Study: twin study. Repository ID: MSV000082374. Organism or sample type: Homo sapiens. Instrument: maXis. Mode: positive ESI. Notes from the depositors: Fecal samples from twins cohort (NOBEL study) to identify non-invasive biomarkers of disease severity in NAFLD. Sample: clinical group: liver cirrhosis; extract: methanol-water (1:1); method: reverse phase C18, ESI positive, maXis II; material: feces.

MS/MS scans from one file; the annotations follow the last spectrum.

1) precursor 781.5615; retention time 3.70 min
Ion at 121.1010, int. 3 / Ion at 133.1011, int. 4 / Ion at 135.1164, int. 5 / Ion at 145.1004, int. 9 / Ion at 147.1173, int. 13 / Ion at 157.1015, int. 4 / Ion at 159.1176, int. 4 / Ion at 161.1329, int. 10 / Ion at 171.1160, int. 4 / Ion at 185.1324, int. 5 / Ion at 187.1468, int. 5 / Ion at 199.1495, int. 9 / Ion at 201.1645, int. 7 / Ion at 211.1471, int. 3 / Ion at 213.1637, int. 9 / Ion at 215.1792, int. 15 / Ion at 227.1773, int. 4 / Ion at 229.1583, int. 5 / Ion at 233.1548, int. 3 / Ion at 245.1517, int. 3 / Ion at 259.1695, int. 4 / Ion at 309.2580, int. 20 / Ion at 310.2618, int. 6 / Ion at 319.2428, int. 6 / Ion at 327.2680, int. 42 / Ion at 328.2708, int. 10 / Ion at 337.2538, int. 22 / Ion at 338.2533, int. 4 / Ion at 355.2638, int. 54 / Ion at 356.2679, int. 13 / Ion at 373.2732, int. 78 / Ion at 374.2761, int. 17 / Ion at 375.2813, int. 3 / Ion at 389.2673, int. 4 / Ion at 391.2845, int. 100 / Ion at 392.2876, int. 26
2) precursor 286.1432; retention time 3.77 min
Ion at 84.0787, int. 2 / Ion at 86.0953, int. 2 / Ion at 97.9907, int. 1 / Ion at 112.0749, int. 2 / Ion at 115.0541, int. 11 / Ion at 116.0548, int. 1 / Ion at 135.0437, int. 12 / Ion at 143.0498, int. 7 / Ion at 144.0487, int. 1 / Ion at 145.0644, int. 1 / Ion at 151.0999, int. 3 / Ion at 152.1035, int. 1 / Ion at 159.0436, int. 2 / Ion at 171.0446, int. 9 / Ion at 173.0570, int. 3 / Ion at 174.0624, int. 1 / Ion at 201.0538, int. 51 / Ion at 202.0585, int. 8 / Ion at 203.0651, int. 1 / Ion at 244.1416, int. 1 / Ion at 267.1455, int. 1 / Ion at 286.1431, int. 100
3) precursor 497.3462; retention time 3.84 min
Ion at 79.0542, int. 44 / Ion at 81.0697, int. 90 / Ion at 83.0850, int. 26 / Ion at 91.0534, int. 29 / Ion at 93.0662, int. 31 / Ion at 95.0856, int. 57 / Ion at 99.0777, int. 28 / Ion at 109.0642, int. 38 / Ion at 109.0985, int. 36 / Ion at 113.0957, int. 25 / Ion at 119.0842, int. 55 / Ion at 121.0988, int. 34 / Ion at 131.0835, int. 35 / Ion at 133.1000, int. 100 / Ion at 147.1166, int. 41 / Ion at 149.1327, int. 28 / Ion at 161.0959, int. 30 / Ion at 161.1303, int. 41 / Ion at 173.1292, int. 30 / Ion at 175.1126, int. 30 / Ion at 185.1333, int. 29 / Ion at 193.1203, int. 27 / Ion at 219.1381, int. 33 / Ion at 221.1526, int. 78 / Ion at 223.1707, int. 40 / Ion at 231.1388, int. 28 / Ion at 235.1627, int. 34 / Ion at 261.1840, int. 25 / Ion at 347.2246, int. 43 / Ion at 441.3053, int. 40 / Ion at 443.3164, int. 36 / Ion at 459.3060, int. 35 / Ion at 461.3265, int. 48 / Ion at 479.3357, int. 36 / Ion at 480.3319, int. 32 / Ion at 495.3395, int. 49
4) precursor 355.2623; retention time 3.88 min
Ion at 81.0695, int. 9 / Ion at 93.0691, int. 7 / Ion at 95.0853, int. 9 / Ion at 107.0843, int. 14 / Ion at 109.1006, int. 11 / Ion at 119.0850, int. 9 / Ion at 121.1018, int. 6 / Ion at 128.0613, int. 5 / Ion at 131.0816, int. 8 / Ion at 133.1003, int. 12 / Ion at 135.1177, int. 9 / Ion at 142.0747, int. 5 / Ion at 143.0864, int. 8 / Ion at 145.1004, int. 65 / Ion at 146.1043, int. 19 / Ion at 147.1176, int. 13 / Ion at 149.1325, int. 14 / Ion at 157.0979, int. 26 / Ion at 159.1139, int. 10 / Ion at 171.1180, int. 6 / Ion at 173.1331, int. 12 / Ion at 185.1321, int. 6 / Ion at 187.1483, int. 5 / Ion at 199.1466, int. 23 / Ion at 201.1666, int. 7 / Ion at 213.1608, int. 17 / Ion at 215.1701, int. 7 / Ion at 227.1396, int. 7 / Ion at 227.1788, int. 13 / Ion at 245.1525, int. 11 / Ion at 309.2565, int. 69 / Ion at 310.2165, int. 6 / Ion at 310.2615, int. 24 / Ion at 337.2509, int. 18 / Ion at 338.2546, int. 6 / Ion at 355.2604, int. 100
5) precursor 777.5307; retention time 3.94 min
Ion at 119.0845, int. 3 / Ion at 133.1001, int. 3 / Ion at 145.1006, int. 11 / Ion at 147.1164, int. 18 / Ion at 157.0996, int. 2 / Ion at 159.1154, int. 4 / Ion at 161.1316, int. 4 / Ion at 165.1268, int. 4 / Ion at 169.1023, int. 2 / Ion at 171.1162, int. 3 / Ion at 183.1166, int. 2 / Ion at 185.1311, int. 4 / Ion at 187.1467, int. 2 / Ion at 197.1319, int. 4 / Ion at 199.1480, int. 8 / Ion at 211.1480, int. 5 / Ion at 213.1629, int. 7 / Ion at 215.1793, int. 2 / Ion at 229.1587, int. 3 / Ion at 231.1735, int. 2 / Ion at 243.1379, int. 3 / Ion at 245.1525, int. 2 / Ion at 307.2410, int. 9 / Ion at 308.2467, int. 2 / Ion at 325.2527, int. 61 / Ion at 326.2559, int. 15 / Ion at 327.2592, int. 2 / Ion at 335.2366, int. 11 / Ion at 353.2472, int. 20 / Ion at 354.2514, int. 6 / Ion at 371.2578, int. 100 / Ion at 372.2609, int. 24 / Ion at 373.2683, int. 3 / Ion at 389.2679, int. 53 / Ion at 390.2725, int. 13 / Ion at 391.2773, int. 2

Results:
1 (781.5615): Ion formula C48H77O8+; adduct and structure open. Likely class: Steroids and steroid derivatives.
Annotated peaks: 133.1011 C10H13+; 135.1164 C10H15+; 145.1004 C11H13+; 147.1173 C11H15+; 161.1329 C12H17+; 185.1324 C14H17+; 187.1468 C14H19+; 213.1637 C16H21+; 215.1792 C16H23+; 229.1583 C16H21O+; 259.1695 C17H23O2+; 309.2580 C23H33+; 327.2680 C23H35O+; 373.2732 C24H37O3+; 389.2673 C24H37O4+; 391.2845 C24H39O4+
2 (286.1432): Piperine, C17H19NO3, [M+H]+, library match (level 2). SMILES O=C(C=CC=Cc1ccc2c(c1)OCO2)N1CCCCC1.
Annotated peaks: 86.0953 C5H12N+ (*N1CCCCC1); 112.0749 C6H10NO+ (*C(=O)N1CCCCC1); 115.0541 C9H7+ (C8H13NO3 lost); 135.0437 C8H7O2+ (C9H13NO lost); 143.0498 C10H7O+ (C7H13NO2 lost); 159.0436 C10H7O2+ (C7H13NO lost); 171.0446 C11H7O2+ (C6H13NO lost); 201.0538 C12H9O3+ (*C(=O)C=CC=Cc1ccc2c(c1)OCO2); 286.1431 C17H20NO3+ (precursor)
3 (497.3462): Ion formula C28H49O7+; adduct and structure open.
Candidates for C28H48O7 [M+H]+, with the chance of each: 25-Hydroxy-24-epi-brassinolide, CC(C(O)C(O)C(C)C(C)(C)O)C1CCC2C3COC(=O)C4CC(O)C(O)CC4(C)C3CCC12C (0.09); CC(C)C(C)C(O)C(O)C(C)C1CCC2(O)C3COC(=O)C4CC(O)C(O)CC4(C)C3CCC12C (0.03); none of these (0.88)
Annotated peaks: 79.0542 C6H7+; 81.0697 C6H9+; 83.0850 C6H11+; 91.0534 C7H7+; 95.0856 C7H11+; 109.0642 C7H9O+; 113.0957 C7H13O+; 119.0842 C9H11+; 133.1000 C10H13+; 147.1166 C11H15+; 149.1327 C11H17+; 161.0959 C11H13O+; 219.1381 C14H19O2+; 221.1526 C14H21O2+; 261.1840 C17H25O2+; 461.3265 C28H45O5+ (2 H2O lost); 479.3357 C28H47O6+ (H2O lost)
4 (355.2623): Ion formula C24H35O2+; adduct and structure open. May be an in-source fragment.
Annotated peaks: 81.0695 C6H9+; 93.0691 C7H9+; 95.0853 C7H11+; 107.0843 C8H11+; 109.1006 C8H13+; 119.0850 C9H11+; 121.1018 C9H13+; 133.1003 C10H13+; 145.1004 C11H13+; 149.1325 C11H17+; 185.1321 C14H17+ (C10H18O2 lost); 187.1483 C14H19+ (C10H16O2 lost); 199.1466 C15H19+ (C9H16O2 lost); 227.1788 C17H23+ (C7H12O2 lost); 245.1525 C16H21O2+ (C8H14 lost); 309.2565 C23H33+ (CH2O2 lost); 337.2509 C24H33O+ (H2O lost); 355.2604 C24H35O2+ (precursor)
5 (777.5307): Ion formula C48H73O8+; adduct and structure open.
Annotated peaks: 145.1006 C11H13+; 147.1164 C11H15+; 165.1268 C11H17O+; 199.1480 C15H19+; 211.1480 C16H19+; 213.1629 C16H21+; 307.2410 C23H31+; 325.2527 C23H33O+; 335.2366 C24H31O+; 353.2472 C24H33O2+; 371.2578 C24H35O3+; 389.2679 C24H37O4+
